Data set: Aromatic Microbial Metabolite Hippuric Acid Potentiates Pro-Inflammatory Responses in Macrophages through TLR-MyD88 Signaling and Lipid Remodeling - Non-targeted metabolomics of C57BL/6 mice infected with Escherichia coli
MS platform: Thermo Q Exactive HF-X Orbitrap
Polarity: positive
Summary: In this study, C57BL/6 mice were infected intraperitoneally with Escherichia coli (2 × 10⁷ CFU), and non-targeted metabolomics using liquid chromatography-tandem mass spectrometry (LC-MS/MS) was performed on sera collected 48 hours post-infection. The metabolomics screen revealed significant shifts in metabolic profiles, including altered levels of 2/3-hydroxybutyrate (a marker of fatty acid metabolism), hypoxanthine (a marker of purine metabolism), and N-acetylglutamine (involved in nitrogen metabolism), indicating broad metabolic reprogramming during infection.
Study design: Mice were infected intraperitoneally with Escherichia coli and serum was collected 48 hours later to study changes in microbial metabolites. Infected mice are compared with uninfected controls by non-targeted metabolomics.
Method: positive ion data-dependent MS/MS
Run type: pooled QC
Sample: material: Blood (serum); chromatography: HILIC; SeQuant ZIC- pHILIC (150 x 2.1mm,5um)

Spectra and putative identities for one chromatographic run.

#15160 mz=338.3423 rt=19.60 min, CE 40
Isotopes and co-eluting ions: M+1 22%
338.3422  100 (C22H44NO+ precursor); 69.0701  32 (C5H9+); 83.0857  26 (C6H11+); 57.0702  21 (C4H9+); 321.3161  21 (C22H41O+ (loss of NH3)); 97.1014  20 (C7H13+); 95.0858  14 (C7H11+); 55.0546  14 (C4H7+); 303.3050  14 (C22H39+ (loss of H2O + NH3)); 71.0858  13 (C5H11+); 81.0702  13 (C6H9+); 135.1171  11 (C10H15+); 111.1172  10 (C8H15+); 109.1014  9 (C8H13+)
What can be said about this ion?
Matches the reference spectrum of FA 22:1 amide: C22H43NO, ion [M+H]+. The chain is known only by its carbons and double bonds.

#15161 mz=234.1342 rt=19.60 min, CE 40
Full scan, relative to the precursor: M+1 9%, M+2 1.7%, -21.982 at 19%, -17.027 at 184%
217.1076  100 (C10H17O5+ (loss of NH3)); 144.9934  41; 173.0815  36 (C8H13O4+ (loss of C2H7NO)); 155.0708  35 (C8H11O3+ (loss of C2H9NO2)); 111.0446  28 (C6H7O2+); 83.0493  9 (C5H7O+); 101.0599  7 (C5H9O2+); 112.0729  7; 178.1223  6; 129.0542  5 (C6H9O3+); 55.0545  5 (C4H7+)
What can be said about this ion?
Ion formula C10H20NO5+; adduct and structure open. (p = 1.00)

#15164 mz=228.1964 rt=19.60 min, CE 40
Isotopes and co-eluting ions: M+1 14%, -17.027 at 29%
95.0859  100 (C7H11+); 175.1487  60 (C13H19+ (loss of 2 H2O + NH3)); 109.1013  60 (C8H13+); 67.0545  50 (C5H7+); 81.0700  49 (C6H9+); 83.0857  36 (C6H11+); 193.1594  33 (C13H21O+ (loss of H2O + NH3)); 69.0701  31 (C5H9+); 55.0546  30 (C4H7+); 228.1972  23 (C13H26NO2+ precursor); 210.1127  21; 97.1016  20 (C7H13+); 211.1706  17 (C13H23O2+ (loss of NH3)); 57.0703  17 (C4H9+)
Which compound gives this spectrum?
Ion formula C13H26NO2+; adduct and structure open. (p = 1.00)

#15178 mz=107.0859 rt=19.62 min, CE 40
107.0858  100 (C8H11+ precursor); 91.0546  98 (C7H7+ (loss of CH4)); 79.0543  89 (C6H7+ (loss of C2H4)); 105.0700  41; 105.0453  31; 95.0493  29; 90.0675  16
Which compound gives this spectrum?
Ion formula C8H11+; adduct and structure open. (p = 1.00).
Candidates for C8H12O [M+H-H2O]+, with the chance of each: 2,5-dimethylcyclohexa-2,4-dien-1-ol, CC1=CC=C(C)C(O)C1 (7%); 1,5-dimethylcyclohexa-2,4-dien-1-ol, CC1=CC=CC(C)(O)C1 (6%); 1,4-dimethylcyclohexa-2,4-dien-1-ol, CC1=CCC(C)(O)C=C1 (5%); not listed (82%)

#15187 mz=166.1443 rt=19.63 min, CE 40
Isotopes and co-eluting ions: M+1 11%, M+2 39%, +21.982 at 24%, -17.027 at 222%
73.0650  100 (C4H9O+ (loss of C3H11NO2)); 107.0496  34; 59.0495  27 (C3H7O+); 120.0809  23; 95.0608  14; 115.9641  11; 87.0441  10 (C4H7O2+ (loss of C3H13NO)); 149.1175  8 (C7H17O3+ (loss of NH3)); 149.0235  8; 93.0702  7
What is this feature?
Likely formula C7H16O3 ([M+NH4]+, ion C7H20NO3+). Likely class: Organooxygen compounds. (p = 0.92).
Candidates for C7H16O3 [M+NH4]+, with the chance of each: 1-(1-methoxypropan-2-yloxy)propan-2-ol, COCC(C)OCC(C)O (14%); 1-(2-methoxypropoxy)propan-2-ol, COC(C)COCC(C)O (4%); 2-(1-methoxypropan-2-yloxy)propan-1-ol, COCC(C)OC(C)CO (4%); 1-ethoxy-2-(2-methoxyethoxy)ethane, CCOCCOCCOC (3%); not listed (75%)

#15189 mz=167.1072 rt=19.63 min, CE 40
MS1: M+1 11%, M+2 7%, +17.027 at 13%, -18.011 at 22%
167.1067  100 (C10H15O2+ precursor); 107.0860  92 (C8H11+ (loss of C2H4O2)); 149.0234  88; 121.1012  48 (C9H13+ (loss of CH2O2)); 93.0701  47 (C7H9+ (loss of C3H6O2)); 109.0645  44 (C7H9O+ (loss of C3H6O)); 81.0699  41 (C6H9+ (loss of C4H6O2)); 149.0964  39 (C10H13O+ (loss of H2O)); 125.0961  30 (C8H13O+ (loss of C2H2O)); 79.0541  29 (C6H7+ (loss of C4H8O2)); 91.0542  25 (C7H7+ (loss of C3H8O2)); 83.0494  23 (C5H7O+ (loss of C5H8O)); 149.1334  20; 89.0599  20
Which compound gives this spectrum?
Ion formula C10H15O2+; adduct and structure open. (p = 1.00)

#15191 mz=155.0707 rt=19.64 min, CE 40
67.0545  100 (C5H7+ (loss of C3H4O3)); 155.0705  98 (C8H11O3+ precursor); 109.1014  61; 114.0917  35; 55.0546  25 (C4H7+); 83.0493  23 (C5H7O+ (loss of C3H4O2)); 81.0702  22 (C6H9+ (loss of C2H2O3)); 113.0597  20 (C6H9O2+ (loss of C2H2O)); 111.0446  18 (C6H7O2+ (loss of C2H4O)); 95.0856  16; 127.0753  12 (C7H11O2+ (loss of CO)); 99.0442  12 (C5H7O2+ (loss of C3H4O)); 137.0964  11; 98.9843  11
Best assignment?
Ion formula C8H11O3+; adduct and structure open. May be an in-source fragment. (p = 0.96)

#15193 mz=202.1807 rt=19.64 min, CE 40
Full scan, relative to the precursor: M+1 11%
202.1806  100 (C11H24NO2+ precursor); 102.0917  55 (C5H12NO+); 62.0604  17 (C2H8NO+); 85.0650  6 (C5H9O+); 84.0809  3 (C5H10N+ tetrahydropyridinium (piperidine type)); 123.1169  2 (C9H15+ (loss of C2H9NO2)); 81.0699  2 (C6H9+)
Which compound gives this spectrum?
Level 2: 4-Hydroxy-1-(2-hydroxyethyl)-2,2,6,6-tetramethylpiperidine | C11H23NO2 | [M+H]+ | CC1(C)CC(O)CC(C)(C)N1CCO

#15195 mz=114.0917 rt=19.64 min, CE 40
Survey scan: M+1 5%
69.0700  100 (C5H9+ (loss of CH3NO)); 98.0603  98 (C5H8NO+ (loss of CH4)); 80.0577  85; 70.0735  78; 72.0809  70 (C4H10N+ (loss of C2H2O)); 97.0842  67; 55.0547  41 (C4H7+ (loss of C2H5NO)); 75.0992  34
What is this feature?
Likely formula C6H11NO ([M+H]+, ion C6H12NO+). (p = 0.98).
Candidates, with the chance of each: Caprolactam, OC1=NCCCCC1 as [M+H]+ (28%); beta-Homovaline, CC(C)C(N)CC(=O)O as [M+H-H2O]+ (7%); not listed (65%)

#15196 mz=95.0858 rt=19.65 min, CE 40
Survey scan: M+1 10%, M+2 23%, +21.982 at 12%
95.0858  100 (C7H11+ precursor); 67.0544  75 (C5H7+ (loss of C2H4)); 55.0545  16 (C4H7+ (loss of C3H4)); 93.0700  14; 68.0496  14
What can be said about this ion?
Ion formula C7H11+; adduct and structure open. (p = 0.99)

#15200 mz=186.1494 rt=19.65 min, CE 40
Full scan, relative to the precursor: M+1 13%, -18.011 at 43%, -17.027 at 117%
93.0702  100 (C7H9+ (loss of C3H11NO2)); 123.1168  90 (C9H15+ (loss of CH5NO2)); 81.0701  86 (C6H9+); 124.1132  66 (C8H14N+ (loss of C2H6O2)); 79.0545  55 (C6H7+); 133.1012  54 (C10H13+ (loss of 2 H2O + NH3)); 107.0858  54 (C8H11+ (loss of C2H9NO2))
Annotation?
Ion formula C10H20NO2+; adduct and structure open. (p = 1.00)

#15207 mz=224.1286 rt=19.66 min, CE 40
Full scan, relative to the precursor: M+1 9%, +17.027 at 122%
224.1284  100 (C12H18NO3+ precursor); 93.0701  45 (C7H9+); 150.0272  33; 165.0550  32 (C9H9O3+ (loss of C3H9N)); 121.0650  18 (C8H9O+); 149.0234  15; 91.0544  13 (C7H7+); 79.0543  12 (C6H7+); 178.0577  7; 58.0655  6 (C3H8N+); 119.0492  6 (C8H7O+); 200.9834  4; 60.0811  4 (C3H10N+); 192.0659  4
Annotation?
Ion formula C12H18NO3+; adduct and structure open. (p = 1.00).
Candidates for C12H18NO3 [M]+, with the chance of each: tyrosine betaine, C[N+](C)(C)C(Cc1ccc(O)cc1)C(=O)O (10%); C[N+](C)(C)CC(OC(=O)O)c1ccccc1 (in silico) (5%); not listed (85%)

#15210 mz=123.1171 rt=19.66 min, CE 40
81.0700  100 (C6H9+ (loss of C3H6)); 123.1169  50 (C9H15+ precursor); 95.0857  29 (C7H11+ (loss of C2H4)); 67.0543  27 (C5H7+ (loss of C4H8)); 68.8898  15
What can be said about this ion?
Ion formula C9H15+; adduct and structure open. (p = 1.00)

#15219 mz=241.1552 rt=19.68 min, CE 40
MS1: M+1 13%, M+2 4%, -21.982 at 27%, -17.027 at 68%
171.1133  100 (C8H15N2O2+ (loss of C4H6O)); 241.1560  86 (C12H21N2O3+ precursor); 125.1077  80 (C7H13N2+); 126.0917  15 (C7H12NO+)
What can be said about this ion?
Ion formula C12H21N2O3+; adduct and structure open. Likely class: Carboxylic acids and derivatives. (p = 0.91)

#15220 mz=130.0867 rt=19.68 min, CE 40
74.0965  100 (C4H12N+ (loss of C2O2)); 84.0445  86 (C4H6NO+ (loss of C2H6O)); 57.0703  84 (C4H9+ (loss of C2H3NO2)); 97.0690  35; 68.9526  31; 68.0858  31
Best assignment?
Likely formula C6H11NO2 ([M+H]+, ion C6H12NO2+). (p = 0.91).
Candidates for C6H11NO2 [M+H]+, with the chance of each: Pipecolic acid, O=C(O)C1CCCCN1 (36%); N-(2-methylpropyl)-2-oxoacetamide, CC(C)CNC(=O)C=O (4%); not listed (60%)

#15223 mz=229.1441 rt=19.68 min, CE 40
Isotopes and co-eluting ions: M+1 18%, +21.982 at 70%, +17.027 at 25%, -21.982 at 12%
99.0079  100 (C4H3O3+); 117.0188  20 (C4H5O4+); 57.0702  15 (C4H9+); 95.0856  14 (C7H11+); 67.0545  9 (C5H7+); 194.1189  9; 107.0492  9 (C7H7O+); 176.1515  7
What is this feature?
Likely formula C12H20O4 ([M+H]+, ion C12H21O4+). (p = 0.97).
Candidates for C12H20O4 [M+H]+, with the chance of each: bis(2-methylpropyl) (E)-but-2-enedioate, CC(C)COC(=O)C=CC(=O)OCC(C)C (19%); Dibutyl maleate, CCCCOC(=O)C=CC(=O)OCCCC (10%); bis(2-methylpropyl) 2-methylidenepropanedioate, C=C(C(=O)OCC(C)C)C(=O)OCC(C)C (4%); not listed (67%)

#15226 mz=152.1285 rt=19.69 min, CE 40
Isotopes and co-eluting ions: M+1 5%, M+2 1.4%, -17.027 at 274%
73.0650  100 (C4H9O+ (loss of C2H9NO2)); 59.0494  58 (C3H7O+ (loss of C3H11NO2)); 89.0600  37 (C4H9O2+ (loss of C2H9NO)); 135.1019  32 (C6H15O3+ (loss of NH3)); 117.0911  10 (C6H13O2+ (loss of H2O + NH3))
Best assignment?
Likely formula C6H14O3 ([M+NH4]+, ion C6H18NO3+). (p = 0.97).
Candidates for C6H14O3 [M+NH4]+, with the chance of each: 2-(2-Ethoxyethoxy)ethanol, CCOCCOCCO (60%); not listed (40%)

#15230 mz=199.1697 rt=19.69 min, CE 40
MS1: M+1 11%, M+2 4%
69.0700  100 (C5H9+); 111.1170  78 (C8H15+ (loss of C4H8O2)); 55.0546  12 (C4H7+); 111.0441  11; 158.1544  9; 81.0698  8 (C6H9+); 83.0859  7 (C6H11+); 74.0964  6; 67.0543  6 (C5H7+); 57.0700  6 (C4H9+); 71.0493  5 (C4H7O+); 180.9431  5; 107.0858  4 (C8H11+ (loss of C4H12O2)); 199.1691  4 (C12H23O2+ precursor)
Best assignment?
Ion formula C12H23O2+; adduct and structure open. (p = 1.00)

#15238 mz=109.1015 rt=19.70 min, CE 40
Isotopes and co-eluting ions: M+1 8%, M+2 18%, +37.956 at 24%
109.1014  100 (C8H13+ precursor); 67.0544  91 (C5H7+ (loss of C3H6)); 81.0699  32 (C6H9+ (loss of C2H4)); 55.0546  9 (C4H7+ (loss of C4H6)); 79.0542  6 (C6H7+ (loss of C2H6)); 107.0850  5; 54.9040  4
Annotation?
Ion formula C8H13+; adduct and structure open. (p = 1.00)

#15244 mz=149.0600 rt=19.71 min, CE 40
121.0285  100 (C7H5O2+ (loss of C2H4)); 65.0388  41 (C5H5+ (loss of C4H4O2)); 121.0397  36; 93.0336  20 (C6H5O+ (loss of C3H4O)); 111.0443  12 (C6H7O2+ (loss of C3H2)); 105.0336  10 (C7H5O+ (loss of C2H4O)); 149.0596  9 (C9H9O2+ precursor)
What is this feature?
Ion formula C9H9O2+; adduct and structure open. (p = 1.00).
Candidates for C9H10O3 [M+H-H2O]+, with the chance of each: Ethyl salicylate, CCOC(=O)c1ccccc1O (23%); 2-Ethoxybenzoic acid, CCOc1ccccc1C(=O)O (3%); not listed (74%)

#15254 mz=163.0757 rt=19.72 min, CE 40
105.0337  100 (C7H5O+ (loss of C3H6O)); 163.0753  30 (C10H11O2+ precursor); 89.0600  14; 57.0703  14; 55.0546  6 (C4H7+); 135.0442  5 (C8H7O2+ (loss of C2H4)); 145.0654  5 (C10H9O+ (loss of H2O)); 95.0493  5 (C6H7O+ (loss of C4H4O)); 107.0857  4 (C8H11+ (loss of C2O2))
What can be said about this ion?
Ion formula C10H11O2+; adduct and structure open. (p = 1.00).
Candidates for C10H10O2 [M+H]+, with the chance of each: Benzoylacetone, CC(=O)CC(=O)c1ccccc1 (48%); Allyl benzoate, C=CCOC(=O)c1ccccc1 (10%); not listed (42%)

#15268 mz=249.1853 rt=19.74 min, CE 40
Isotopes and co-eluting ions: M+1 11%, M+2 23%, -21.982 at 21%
161.0965  100 (C11H13O+ (loss of C5H12O)); 249.1845  20 (C16H25O2+ precursor); 150.0678  17 (C9H10O2+•); 118.0775  17 (C9H10+•); 133.0646  14 (C9H9O+); 176.1189  13; 133.1015  5 (C10H13+); 160.1248  5; 117.0697  5 (C9H9+); 145.1010  4 (C11H13+); 59.0496  4 (C3H7O+)
Which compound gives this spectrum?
Ion formula C16H25O2+; adduct and structure open. (p = 0.98)

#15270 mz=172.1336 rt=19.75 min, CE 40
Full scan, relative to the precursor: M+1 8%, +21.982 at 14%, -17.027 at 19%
109.1014  100 (C8H13+ (loss of CH5NO2)); 67.0544  58 (C5H7+); 155.1069  20 (C9H15O2+ (loss of NH3)); 126.1111  12; 83.0857  9 (C6H11+ (loss of C3H7NO2)); 81.0699  8 (C6H9+ (loss of C3H9NO2)); 119.0857  7 (C9H11+ (loss of 2 H2O + NH3)); 55.0546  7 (C4H7+); 95.0861  6 (C7H11+ (loss of C2H7NO2)); 59.0495  6 (C3H7O+); 137.0964  6 (C9H13O+ (loss of H2O + NH3)); 57.0703  5 (C4H9+); 155.0707  4; 111.0444  4
Identity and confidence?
Ion formula C9H18NO2+; adduct and structure open. (p = 1.00)

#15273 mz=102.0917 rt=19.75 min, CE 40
102.0915  100 (C5H12NO+ precursor); 74.0601  26 (C3H8NO+ (loss of C2H4)); 74.0966  14 (C4H12N+ (loss of CO)); 97.0077  6; 58.0653  6 (C3H8N+ (loss of C2H4O))
Which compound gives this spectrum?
Ion formula C5H12NO+; adduct and structure open. (p = 1.00)

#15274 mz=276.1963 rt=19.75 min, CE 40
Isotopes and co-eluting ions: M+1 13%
234.1857  100 (C15H24NO+ (loss of C2H2O)); 276.1968  34 (C17H26NO2+ precursor); 57.0703  17 (C4H9+); 233.1897  14 (C16H25O+ (loss of HNCO)); 177.1285  9 (C12H17O+ (loss of C5H9NO)); 178.1233  9 (C11H16NO+ (loss of C6H10O)); 217.1592  7 (C15H21O+ (loss of C2H5NO)); 161.0963  7 (C11H13O+); 218.1540  5 (C14H20NO+ (loss of C3H6O)); 234.1587  4; 259.1686  4
What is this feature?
Ion formula C17H26NO2+; adduct and structure open. (p = 0.93).
Candidates for C17H25NO2 [M+H]+, with the chance of each: CC(C)(C)c1cc(C2CC(=O)N2)cc(C(C)(C)C)c1O (in silico) (10%); 3-(3,5-ditert-butyl-2-hydroxyphenyl)prop-2-enamide, CC(C)(C)c1cc(C=CC(N)=O)c(O)c(C(C)(C)C)c1 (3%); not listed (87%)

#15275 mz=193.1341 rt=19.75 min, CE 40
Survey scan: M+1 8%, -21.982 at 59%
193.1342  100 (C11H17N2O+ precursor); 165.1392  60 (C10H17N2+ (loss of CO)); 72.0810  35 (C4H10N+); 97.0889  19; 123.0115  15; 115.9643  15; 124.1126  15 (C8H14N+ (loss of C3H3NO)); 148.1128  14 (C10H14N+ (loss of CH3NO)); 110.0604  12 (C6H8NO+ (loss of C5H9N)); 176.1071  11 (C11H14NO+ (loss of NH3)); 125.0839  10; 176.9718  10; 59.0493  8 (C3H7O+); 107.0859  8 (C8H11+ (loss of C3H6N2O))
Which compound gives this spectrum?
Ion formula C11H17N2O+; adduct and structure open. (p = 0.94)

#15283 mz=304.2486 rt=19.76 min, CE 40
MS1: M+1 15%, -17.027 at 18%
111.1171  100 (C8H15+); 69.0701  64 (C5H9+); 199.1692  25 (C12H23O2+); 91.0547  12 (C7H7+); 55.0546  8 (C4H7+); 113.0604  7 (C6H9O2+); 236.8637  6; 56.9739  5
Annotation?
Ion formula C16H34NO4+; adduct and structure open. (p = 1.00)

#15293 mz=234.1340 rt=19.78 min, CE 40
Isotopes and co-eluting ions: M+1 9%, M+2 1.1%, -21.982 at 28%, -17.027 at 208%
217.1075  100 (C10H17O5+ (loss of NH3)); 144.9935  40; 173.0813  37 (C8H13O4+ (loss of C2H7NO)); 111.0443  30 (C6H7O2+); 155.0707  29 (C8H11O3+ (loss of C2H9NO2)); 83.0493  9 (C5H7O+); 112.0737  7; 101.0599  7 (C5H9O2+); 89.0597  5 (C4H9O2+); 55.0545  5 (C4H7+); 199.0967  4 (C10H15O4+ (loss of H2O + NH3)); 178.1224  4
Which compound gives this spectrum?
Ion formula C10H20NO5+; adduct and structure open. (p = 1.00)

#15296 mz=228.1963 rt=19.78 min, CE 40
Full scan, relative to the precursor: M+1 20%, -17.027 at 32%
95.0858  100 (C7H11+); 109.1014  59 (C8H13+); 175.1485  58 (C13H19+ (loss of 2 H2O + NH3)); 81.0701  51 (C6H9+); 67.0545  40 (C5H7+); 193.1597  35 (C13H21O+ (loss of H2O + NH3)); 83.0858  31 (C6H11+); 97.1015  29 (C7H13+); 69.0702  28 (C5H9+); 55.0546  27 (C4H7+); 228.1970  24 (C13H26NO2+ precursor); 210.1136  24; 211.1694  17 (C13H23O2+ (loss of NH3)); 57.0703  16 (C4H9+)
Identity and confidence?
Ion formula C13H26NO2+; adduct and structure open. (p = 1.00)

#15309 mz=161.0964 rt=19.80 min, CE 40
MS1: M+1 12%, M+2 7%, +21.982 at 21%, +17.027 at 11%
161.0963  100 (C11H13O+ precursor); 133.0652  46 (C9H9O+ (loss of C2H4)); 105.0707  16 (C8H9+ (loss of C3H4O)); 133.1013  13 (C10H13+ (loss of CO)); 119.0857  8 (C9H11+ (loss of C2H2O)); 105.0339  7 (C7H5O+ (loss of C4H8)); 146.0729  7 (C10H10O+•); 91.0545  6 (C7H7+ (loss of C4H6O)); 117.0703  4 (C9H9+ (loss of C2H4O)); 143.0854  3 (C11H11+ (loss of H2O))
Annotation?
Ion formula C11H13O+; adduct and structure open. (p = 1.00)
